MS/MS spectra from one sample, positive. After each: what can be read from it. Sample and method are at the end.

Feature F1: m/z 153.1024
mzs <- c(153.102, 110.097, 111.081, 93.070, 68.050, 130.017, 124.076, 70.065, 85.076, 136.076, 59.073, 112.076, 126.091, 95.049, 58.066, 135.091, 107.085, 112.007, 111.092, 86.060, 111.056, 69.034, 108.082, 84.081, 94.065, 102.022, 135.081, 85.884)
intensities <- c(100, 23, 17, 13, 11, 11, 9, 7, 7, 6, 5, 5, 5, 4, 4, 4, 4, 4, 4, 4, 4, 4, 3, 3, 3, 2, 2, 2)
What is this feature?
Composition C8H13N2O+; not identified further. Confidence 0.99. Observed at 1.2 min.

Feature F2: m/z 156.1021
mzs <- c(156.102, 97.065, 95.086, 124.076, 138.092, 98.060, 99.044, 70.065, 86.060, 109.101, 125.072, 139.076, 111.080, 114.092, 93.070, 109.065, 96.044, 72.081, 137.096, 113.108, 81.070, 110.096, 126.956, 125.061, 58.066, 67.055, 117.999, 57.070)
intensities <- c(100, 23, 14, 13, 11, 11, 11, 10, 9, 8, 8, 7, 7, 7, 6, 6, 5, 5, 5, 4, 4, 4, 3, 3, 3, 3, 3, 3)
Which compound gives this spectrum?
Composition C8H14NO2+; not identified further. Confidence 1.00. Observed at 1.2 min.

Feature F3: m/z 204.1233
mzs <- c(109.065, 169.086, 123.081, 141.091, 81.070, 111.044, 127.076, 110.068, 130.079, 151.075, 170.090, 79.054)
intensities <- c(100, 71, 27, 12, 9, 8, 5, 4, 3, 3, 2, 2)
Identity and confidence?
Composition C9H18NO4+; not identified further. Class: Lactones. Confidence 1.00. Observed at 1.2 min.

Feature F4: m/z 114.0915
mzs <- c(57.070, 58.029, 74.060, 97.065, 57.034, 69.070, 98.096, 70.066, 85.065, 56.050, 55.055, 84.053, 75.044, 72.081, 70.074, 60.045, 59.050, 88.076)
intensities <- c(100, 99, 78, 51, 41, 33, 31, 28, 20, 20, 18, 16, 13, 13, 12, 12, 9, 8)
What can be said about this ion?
Composition C6H12NO+; not identified further. Confidence 1.00. Observed at 1.2 min.

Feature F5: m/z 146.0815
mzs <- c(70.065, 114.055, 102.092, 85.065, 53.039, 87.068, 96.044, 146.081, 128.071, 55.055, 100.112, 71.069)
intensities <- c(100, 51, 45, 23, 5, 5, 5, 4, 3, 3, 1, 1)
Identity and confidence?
C6H12NO3+; most likely C6H11NO3 as [M+H]+. No structure assigned. Confidence 0.90. Observed at 1.2 min.

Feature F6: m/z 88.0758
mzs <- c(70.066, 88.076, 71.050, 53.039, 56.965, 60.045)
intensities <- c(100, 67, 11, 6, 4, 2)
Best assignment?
C4H10NO+; most likely C4H9NO as [M+H]+. No structure assigned. Confidence 0.86. Observed at 1.2 min.
Ranked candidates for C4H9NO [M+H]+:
- 3-aminobut-3-en-2-ol, C=C(N)C(C)O, p=0.12
- 1-aminobut-3-en-1-ol, C=CCC(N)O, p=0.04
- 2-methylazetidin-2-ol, CC1(O)CCN1, p=0.04
- other, p=0.80

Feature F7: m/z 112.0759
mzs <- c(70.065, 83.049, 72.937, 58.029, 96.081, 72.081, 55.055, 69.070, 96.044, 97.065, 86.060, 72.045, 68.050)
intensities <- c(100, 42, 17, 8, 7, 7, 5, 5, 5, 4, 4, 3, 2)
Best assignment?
Composition C6H10NO+; not identified further. Confidence 1.00. Observed at 1.2 min.
Ranked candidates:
- 3-methyl-N-methylidenebut-2-enamide, C=NC(=O)C=C(C)C as [M+H]+, p=0.11
- N-(hydroxymethyl)-3-methylbut-2-enamide, CC(C)=CC(=O)NCO as [M+H-H2O]+, p=0.04
- other, p=0.85

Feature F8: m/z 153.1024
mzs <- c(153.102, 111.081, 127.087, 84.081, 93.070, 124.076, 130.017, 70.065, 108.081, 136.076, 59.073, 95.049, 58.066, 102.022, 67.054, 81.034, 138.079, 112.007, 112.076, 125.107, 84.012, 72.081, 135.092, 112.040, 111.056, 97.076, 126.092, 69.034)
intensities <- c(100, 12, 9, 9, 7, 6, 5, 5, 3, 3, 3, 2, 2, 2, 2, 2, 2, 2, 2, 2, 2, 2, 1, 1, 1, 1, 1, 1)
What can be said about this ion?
Composition C8H13N2O+; not identified further. Confidence 0.98. Observed at 1.2 min.

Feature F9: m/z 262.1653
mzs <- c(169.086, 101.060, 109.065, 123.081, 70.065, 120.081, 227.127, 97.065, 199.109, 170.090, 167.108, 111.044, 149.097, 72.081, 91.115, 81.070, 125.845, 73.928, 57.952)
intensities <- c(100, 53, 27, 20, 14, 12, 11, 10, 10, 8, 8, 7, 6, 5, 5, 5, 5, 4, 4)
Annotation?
C12H24NO5+; most likely C12H20O5 as [M+NH4]+. No structure assigned. Confidence 0.95. Observed at 1.3 min.

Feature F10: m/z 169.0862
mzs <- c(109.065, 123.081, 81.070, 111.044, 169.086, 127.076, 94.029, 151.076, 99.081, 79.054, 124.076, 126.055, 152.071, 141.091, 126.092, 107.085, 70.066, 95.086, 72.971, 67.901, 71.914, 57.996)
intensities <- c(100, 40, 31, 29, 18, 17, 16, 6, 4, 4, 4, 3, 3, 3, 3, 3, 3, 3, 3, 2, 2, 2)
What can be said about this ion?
Composition C9H13O3+; not identified further. Confidence 1.00. Observed at 1.3 min.

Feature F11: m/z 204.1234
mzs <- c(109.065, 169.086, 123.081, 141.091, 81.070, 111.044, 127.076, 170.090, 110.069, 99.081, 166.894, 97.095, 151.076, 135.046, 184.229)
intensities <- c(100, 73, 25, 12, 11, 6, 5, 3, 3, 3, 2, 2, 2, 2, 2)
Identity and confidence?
C9H18NO4+; most likely C9H14O4 as [M+NH4]+. No structure assigned. Class: Lactones. Confidence 0.98. Observed at 1.3 min.
Ranked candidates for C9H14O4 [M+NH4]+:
- 3-(2,2-dimethyl-5-oxooxolan-3-yl)propanoic acid, CC1(C)OC(=O)CC1CCC(=O)O, p=0.06
- 3-hydroxy-5,5-dimethyl-3-(2-oxopropyl)oxolan-2-one, CC(=O)CC1(O)CC(C)(C)OC1=O, p=0.04
- other, p=0.90

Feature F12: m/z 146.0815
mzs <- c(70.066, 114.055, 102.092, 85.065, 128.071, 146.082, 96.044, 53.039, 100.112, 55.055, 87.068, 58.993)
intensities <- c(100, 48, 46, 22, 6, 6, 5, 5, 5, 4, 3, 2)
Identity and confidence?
C6H12NO3+; most likely C6H11NO3 as [M+H]+. No structure assigned. Confidence 0.90. Observed at 1.3 min.

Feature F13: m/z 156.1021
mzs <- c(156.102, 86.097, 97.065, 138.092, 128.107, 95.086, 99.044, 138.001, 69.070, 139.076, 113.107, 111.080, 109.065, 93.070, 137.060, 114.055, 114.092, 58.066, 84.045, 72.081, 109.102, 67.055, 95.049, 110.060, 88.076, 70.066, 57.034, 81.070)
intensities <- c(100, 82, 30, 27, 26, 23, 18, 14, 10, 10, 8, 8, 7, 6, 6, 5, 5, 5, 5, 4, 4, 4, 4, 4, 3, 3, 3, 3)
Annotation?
Composition C8H14NO2+; not identified further. Confidence 1.00. Observed at 1.3 min.

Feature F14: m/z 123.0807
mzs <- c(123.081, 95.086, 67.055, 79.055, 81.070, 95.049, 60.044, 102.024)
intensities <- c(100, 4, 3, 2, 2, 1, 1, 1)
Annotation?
Composition C8H11O+; not identified further. Confidence 1.00. Observed at 1.3 min.

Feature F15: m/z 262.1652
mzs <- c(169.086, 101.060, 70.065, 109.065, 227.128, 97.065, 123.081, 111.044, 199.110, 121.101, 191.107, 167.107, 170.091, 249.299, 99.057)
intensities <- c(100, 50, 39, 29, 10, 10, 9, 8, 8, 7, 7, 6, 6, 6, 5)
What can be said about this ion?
Composition C12H24NO5+; not identified further. Confidence 1.00. Observed at 1.3 min.

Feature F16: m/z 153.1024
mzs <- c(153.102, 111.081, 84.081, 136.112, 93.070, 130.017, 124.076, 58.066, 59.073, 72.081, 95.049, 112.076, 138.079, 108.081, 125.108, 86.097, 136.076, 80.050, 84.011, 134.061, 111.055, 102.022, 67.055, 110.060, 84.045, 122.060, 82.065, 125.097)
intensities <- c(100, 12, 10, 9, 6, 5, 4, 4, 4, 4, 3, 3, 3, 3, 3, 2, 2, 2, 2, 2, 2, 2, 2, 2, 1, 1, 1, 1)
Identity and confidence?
Composition C8H13N2O+; not identified further. Confidence 0.99. Observed at 1.3 min.

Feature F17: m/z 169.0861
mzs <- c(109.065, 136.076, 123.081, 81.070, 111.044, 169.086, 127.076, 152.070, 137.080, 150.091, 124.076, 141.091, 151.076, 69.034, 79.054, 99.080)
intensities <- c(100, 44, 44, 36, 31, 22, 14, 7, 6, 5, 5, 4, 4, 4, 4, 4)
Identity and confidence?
C9H13O3+; most likely C9H12O3 as [M+H]+. No structure assigned. Confidence 0.94. Observed at 1.4 min.
Ranked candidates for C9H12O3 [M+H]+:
- 3-methyl-2-(3-oxobutyl)-2H-furan-5-one, CC(=O)CCC1OC(=O)C=C1C, p=0.22
- 3,5-dimethyl-5-(2-oxopropyl)furan-2-one, CC(=O)CC1(C)C=C(C)C(=O)O1, p=0.10
- CC(=O)CCC1=C(C)COC1=O (in silico), p=0.05
- other, p=0.63

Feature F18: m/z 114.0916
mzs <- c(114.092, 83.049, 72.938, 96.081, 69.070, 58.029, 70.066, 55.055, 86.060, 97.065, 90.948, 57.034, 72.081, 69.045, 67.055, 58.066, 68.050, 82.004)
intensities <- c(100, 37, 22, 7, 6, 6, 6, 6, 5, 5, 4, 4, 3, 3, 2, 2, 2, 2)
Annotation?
Composition C6H12NO+; not identified further. Possibly formed in the source. Confidence 1.00. Observed at 1.4 min.

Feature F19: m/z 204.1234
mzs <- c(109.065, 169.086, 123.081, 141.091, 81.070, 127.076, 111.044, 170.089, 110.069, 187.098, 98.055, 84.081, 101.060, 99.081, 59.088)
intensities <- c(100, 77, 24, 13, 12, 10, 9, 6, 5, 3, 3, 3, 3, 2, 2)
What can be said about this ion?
Composition C9H18NO4+; not identified further. Class: Lactones. Confidence 1.00. Observed at 1.4 min.

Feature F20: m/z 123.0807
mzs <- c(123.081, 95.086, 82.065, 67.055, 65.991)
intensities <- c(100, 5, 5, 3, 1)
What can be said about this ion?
Composition C8H11O+; not identified further. Confidence 0.99. Observed at 1.4 min.
Ranked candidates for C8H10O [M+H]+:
- 4-ethylidene-3-methylcyclopent-2-en-1-one, CC=C1CC(=O)C=C1C, p=0.04
- 2,6-dimethyl-7-oxabicyclo[2.2.1]hepta-2,5-diene, CC1=CC2C=C(C)C1O2, p=0.04
- 3,4-dimethylcyclopenta-1,4-diene-1-carbaldehyde, CC1=CC(C=O)=CC1C, p=0.03
- other, p=0.89

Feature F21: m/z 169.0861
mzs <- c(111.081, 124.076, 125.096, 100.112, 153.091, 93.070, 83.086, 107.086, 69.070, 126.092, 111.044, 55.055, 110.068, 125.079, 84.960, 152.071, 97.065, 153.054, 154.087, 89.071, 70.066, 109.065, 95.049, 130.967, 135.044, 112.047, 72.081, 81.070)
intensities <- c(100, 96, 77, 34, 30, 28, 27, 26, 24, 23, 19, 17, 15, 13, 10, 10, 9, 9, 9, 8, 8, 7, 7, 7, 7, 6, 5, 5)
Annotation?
Composition C9H13O3+; not identified further. Possibly formed in the source. Confidence 0.99. Observed at 1.4 min.

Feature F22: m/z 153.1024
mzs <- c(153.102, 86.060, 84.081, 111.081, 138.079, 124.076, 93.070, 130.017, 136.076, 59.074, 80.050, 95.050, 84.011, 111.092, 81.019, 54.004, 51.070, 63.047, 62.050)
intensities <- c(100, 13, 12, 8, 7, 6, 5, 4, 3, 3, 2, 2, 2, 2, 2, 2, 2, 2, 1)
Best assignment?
Composition C8H13N2O+; not identified further. Confidence 0.99. Observed at 1.4 min.

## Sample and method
Source: Homo sapiens
Instrument: Q Exactive
Method: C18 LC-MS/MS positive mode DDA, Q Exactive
Material: tooth crown (enamel and dentin)
Treatment: peroxymonosulfate bleaching
Project: phase 3 300 human teeth samples
Accession: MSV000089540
